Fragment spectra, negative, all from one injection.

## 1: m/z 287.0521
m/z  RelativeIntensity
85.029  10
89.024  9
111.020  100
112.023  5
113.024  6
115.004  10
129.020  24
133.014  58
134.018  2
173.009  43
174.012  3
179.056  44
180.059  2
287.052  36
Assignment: Tentative composition C10H11N2O8-. (p = 0.56).
Fragment ions: 85.029 C4H5O2-; 89.024 C3H5O3-; 111.020 C4H3N2O2-; 115.004 C4H3O4-; 129.020 C5H5O4-; 133.014 C4H5O5-; 173.009 C6H5O6-; 287.052 C10H11N2O8- precursor

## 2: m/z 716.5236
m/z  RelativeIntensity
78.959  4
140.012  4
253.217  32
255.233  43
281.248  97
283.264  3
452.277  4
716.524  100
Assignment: Head-group and chain ions give phosphatidylethanolamine: PE 16:0_18:1, C39H76NO8P, [M-H]-.
Fragment ions: 253.217 C16H29O2-; 255.233 C16H31O2-; 281.248 C18H33O2-; 452.277 C21H43NO7P-; 716.524 C39H75NO8P- precursor

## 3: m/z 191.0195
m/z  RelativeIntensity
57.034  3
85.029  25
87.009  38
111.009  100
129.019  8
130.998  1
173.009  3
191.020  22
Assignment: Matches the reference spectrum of Citric acid. Formula C6H8O7, ion [M-H]-, structure O=C(O)CC(O)(CC(=O)O)C(=O)O. Class: Organic acids and derivatives / Carboxylic acids and derivatives.
Fragment ions: 57.034 C3H5O-; 85.029 C4H5O2-; 87.009 C3H3O3-; 111.009 C5H3O3- (loss of CH4O4); 129.019 C5H5O4- (loss of CH2O3); 130.998 C4H3O5- from *C(O)(CC(=O)O)C(=O)O; 173.009 C6H5O6- (loss of H2O); 191.020 C6H7O7- precursor

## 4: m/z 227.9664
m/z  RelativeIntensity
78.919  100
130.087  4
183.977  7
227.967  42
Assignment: C8H7BrNO2-; most likely C8H8BrNO2 as [M-H]-. No structure assigned. (p = 0.99).
Fragment ions: 78.919 Br-; 183.977 C7H7BrN- (loss of CO2); 227.967 C8H7BrNO2- precursor

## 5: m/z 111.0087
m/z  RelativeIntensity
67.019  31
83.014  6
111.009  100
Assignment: C5H3O3-; most likely C5H4O3 as [M-H]-. No structure assigned. (p = 0.97).
Ranked candidates for C5H4O3 [M-H]-: 3-Furoic acid, O=C(O)c1ccoc1 (0.14); Itaconic anhydride, C=C1CC(=O)OC1=O (0.09); 5-oxo-2H-furan-3-carbaldehyde, O=CC1=CC(=O)OC1 (0.08); 2-Furoic acid, O=C(O)c1ccco1 (0.04); none of these (0.65)
Fragment ions: 67.019 C4H3O- (loss of CO2); 83.014 C4H3O2- (loss of CO); 111.009 C5H3O3- precursor

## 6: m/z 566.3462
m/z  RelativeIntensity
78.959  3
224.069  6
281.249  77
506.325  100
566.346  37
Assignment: C27H53NO9P-; most likely C26H52NO7P as [M+HCOO]-. No structure assigned. Class: Glycerophospholipids. (p = 0.99).
Fragment ions: 224.069 C7H15NO5P-; 281.249 C18H33O2-; 506.325 C25H49NO7P- (loss of C2H4O2); 566.346 C27H53NO9P- precursor

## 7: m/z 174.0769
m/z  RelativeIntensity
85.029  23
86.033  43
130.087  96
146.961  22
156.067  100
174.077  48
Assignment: C7H12NO4-; most likely C7H13NO4 as [M-H]-. No structure assigned. Class: Carboxylic acids and derivatives. (p = 0.96).
Ranked candidates for C7H13NO4 [M-H]-: 2-(dimethylamino)pentanedioic acid, CN(C)C(CCC(=O)O)C(=O)O (0.28); 2-(ethylamino)pentanedioic acid, CCNC(CCC(=O)O)C(=O)O (0.10); none of these (0.62)
Fragment ions: 85.029 C4H5O2- (loss of C3H7NO2); 130.087 C6H12NO2- (loss of CO2); 156.067 C7H10NO3- (loss of H2O); 174.077 C7H12NO4- precursor

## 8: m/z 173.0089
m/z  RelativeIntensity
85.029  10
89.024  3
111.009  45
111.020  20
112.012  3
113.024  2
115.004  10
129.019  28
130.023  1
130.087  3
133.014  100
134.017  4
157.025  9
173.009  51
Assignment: Tentative composition C6H5O6-. (p = 0.81).
Fragment ions: 85.029 C4H5O2- (loss of C2O4); 111.009 C5H3O3- (loss of CH2O3); 115.004 C4H3O4- (loss of C2H2O2); 129.019 C5H5O4- (loss of CO2); 173.009 C6H5O6- precursor

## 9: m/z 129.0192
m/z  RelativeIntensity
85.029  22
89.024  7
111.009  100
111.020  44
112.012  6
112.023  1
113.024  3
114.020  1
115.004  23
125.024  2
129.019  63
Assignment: The ion is C5H5O4-. (p = 0.99) May be an in-source fragment of scan 8.
Fragment ions: 85.029 C4H5O2- (loss of CO2); 111.009 C5H3O3- (loss of H2O); 115.004 C4H3O4- (loss of CH2); 129.019 C5H5O4- precursor

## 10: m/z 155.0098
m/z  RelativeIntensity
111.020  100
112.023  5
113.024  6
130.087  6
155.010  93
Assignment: C5H3N2O4-; most likely C5H4N2O4 as [M-H]-. No structure assigned. (p = 0.96).
Ranked candidates for C5H4N2O4 [M-H]-: Orotic acid, O=C(O)c1cc(O)nc(O)n1 (0.32); none of these (0.68)
Fragment ions: 111.020 C4H3N2O2- (loss of CO2); 155.010 C5H3N2O4- precursor

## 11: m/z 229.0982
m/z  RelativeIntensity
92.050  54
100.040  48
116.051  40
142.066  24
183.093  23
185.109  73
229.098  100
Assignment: Neutral formula C13H14N2O2 ([M-H]-); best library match Tetrahydroharman-3-carboxylic acid, SMILES CC1NC(C(=O)O)Cc2c1[nH]c1ccccc21. Belongs to Alkaloids and derivatives > Harmala alkaloids.
Fragment ions: 92.050 C6H6N-; 100.040 C4H6NO2-; 116.051 C8H6N-; 142.066 C10H8N- (loss of C3H5NO2); 183.093 C12H11N2- (loss of CH2O2); 185.109 C12H13N2- (loss of CO2); 229.098 C13H13N2O2- precursor

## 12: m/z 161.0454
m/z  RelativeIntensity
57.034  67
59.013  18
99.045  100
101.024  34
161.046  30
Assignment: The ion is C6H9O5-. Class: Fatty Acyls. (p = 1.00).
Fragment ions: 57.034 C3H5O-; 59.013 C2H3O2-; 99.045 C5H7O2- (loss of CH2O3); 101.024 C4H5O3- (loss of C2H4O2); 161.046 C6H9O5- precursor

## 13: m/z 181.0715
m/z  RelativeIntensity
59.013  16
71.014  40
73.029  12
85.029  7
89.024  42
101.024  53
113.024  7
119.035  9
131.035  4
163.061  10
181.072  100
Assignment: Level 3: C6H14O6 | [M-H]- | Mannitol or isomer | OCC(O)C(O)C(O)C(O)CO. Belongs to Organic oxygen compounds > Organooxygen compounds.
Fragment ions: 59.013 C2H3O2-; 71.014 C3H3O2-; 73.029 C3H5O2-; 85.029 C4H5O2- (loss of C2H8O4); 89.024 C3H5O3- (loss of C3H8O3); 101.024 C4H5O3- (loss of C2H8O3); 113.024 C5H5O3- (loss of CH8O3); 119.035 C4H7O4- (loss of C2H6O2); 163.061 C6H11O5- (loss of H2O); 181.072 C6H13O6- precursor

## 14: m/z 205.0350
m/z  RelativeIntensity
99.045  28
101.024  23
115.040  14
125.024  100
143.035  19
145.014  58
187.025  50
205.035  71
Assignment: The ion is C7H9O7-. Class: Carboxylic acids and derivatives. (p = 1.00).
Fragment ions: 99.045 C5H7O2-; 101.024 C4H5O3-; 115.040 C5H7O3- (loss of C2H2O4); 125.024 C6H5O3- (loss of CH4O4); 143.035 C6H7O4- (loss of CH2O3); 145.014 C5H5O5- (loss of C2H4O2); 187.025 C7H7O6- (loss of H2O); 205.035 C7H9O7- precursor

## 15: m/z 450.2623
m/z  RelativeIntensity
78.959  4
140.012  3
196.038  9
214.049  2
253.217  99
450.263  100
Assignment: Level 3: LPE 16:1 | C21H42NO7P | [M-H]-.
Fragment ions: 78.959 O3P-; 196.038 C5H11NO5P-; 253.217 C16H29O2-; 450.263 C21H41NO7P- precursor

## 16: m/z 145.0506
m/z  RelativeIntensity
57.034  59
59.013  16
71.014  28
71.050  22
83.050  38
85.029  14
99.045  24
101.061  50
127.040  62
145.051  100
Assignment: The ion is C6H9O4-. (p = 1.00).
Fragment ions: 57.034 C3H5O- (loss of C3H4O3); 59.013 C2H3O2- (loss of C4H6O2); 71.014 C3H3O2- (loss of C3H6O2); 71.050 C4H7O- (loss of C2H2O3); 83.050 C5H7O- (loss of CH2O3); 85.029 C4H5O2- (loss of C2H4O2); 99.045 C5H7O2- (loss of CH2O2); 101.061 C5H9O2- (loss of CO2); 127.040 C6H7O3- (loss of H2O); 145.051 C6H9O4- precursor

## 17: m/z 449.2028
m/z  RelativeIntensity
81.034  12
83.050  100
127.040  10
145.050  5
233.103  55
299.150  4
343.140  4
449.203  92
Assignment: The ion is C20H33O11-. Class: Carboxylic acids and derivatives. (p = 0.93).
Fragment ions: 81.034 C5H5O-; 83.050 C5H7O-; 127.040 C6H7O3-; 145.050 C6H9O4-; 233.103 C10H17O6-; 343.140 C16H23O8-; 449.203 C20H33O11- precursor

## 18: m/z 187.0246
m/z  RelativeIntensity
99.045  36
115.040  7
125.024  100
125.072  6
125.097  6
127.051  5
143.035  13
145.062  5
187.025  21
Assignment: The ion is C7H7O6-. (p = 1.00).
Fragment ions: 99.045 C5H7O2- (loss of C2O4); 115.040 C5H7O3- (loss of C2O3); 125.024 C6H5O3- (loss of CH2O3); 143.035 C6H7O4- (loss of CO2); 187.025 C7H7O6- precursor

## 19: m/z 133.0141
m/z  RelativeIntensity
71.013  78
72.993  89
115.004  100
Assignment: The ion is C4H5O5-. (p = 1.00).
Fragment ions: 71.013 C3H3O2- (loss of CH2O3); 72.993 C2HO3- (loss of C2H4O2); 115.004 C4H3O4- (loss of H2O)

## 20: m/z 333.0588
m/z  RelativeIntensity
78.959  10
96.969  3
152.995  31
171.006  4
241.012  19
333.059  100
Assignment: C9H18O11P-; most likely C9H19O11P as [M-H]-. No structure assigned. Class: Glycerophospholipids. (p = 1.00).
Ranked candidates for C9H19O11P [M-H]-: Glycerylphosphoinositol, O=P(O)(OCC(O)CO)OC1C(O)C(O)C(O)C(O)C1O (0.49); O=P(O)(OCC(O)CO)OC1OC(CO)C(O)C(O)C1O (0.07); O=P(O)(OC(CO)CO)OC1C(O)C(O)C(O)C(O)C1O (in silico) (0.03); none of these (0.41)
Fragment ions: 78.959 O3P-; 96.969 H2O4P-; 152.995 C3H6O5P-; 171.006 C3H8O6P-; 241.012 C6H10O8P- (loss of C3H8O3); 333.059 C9H18O11P- precursor
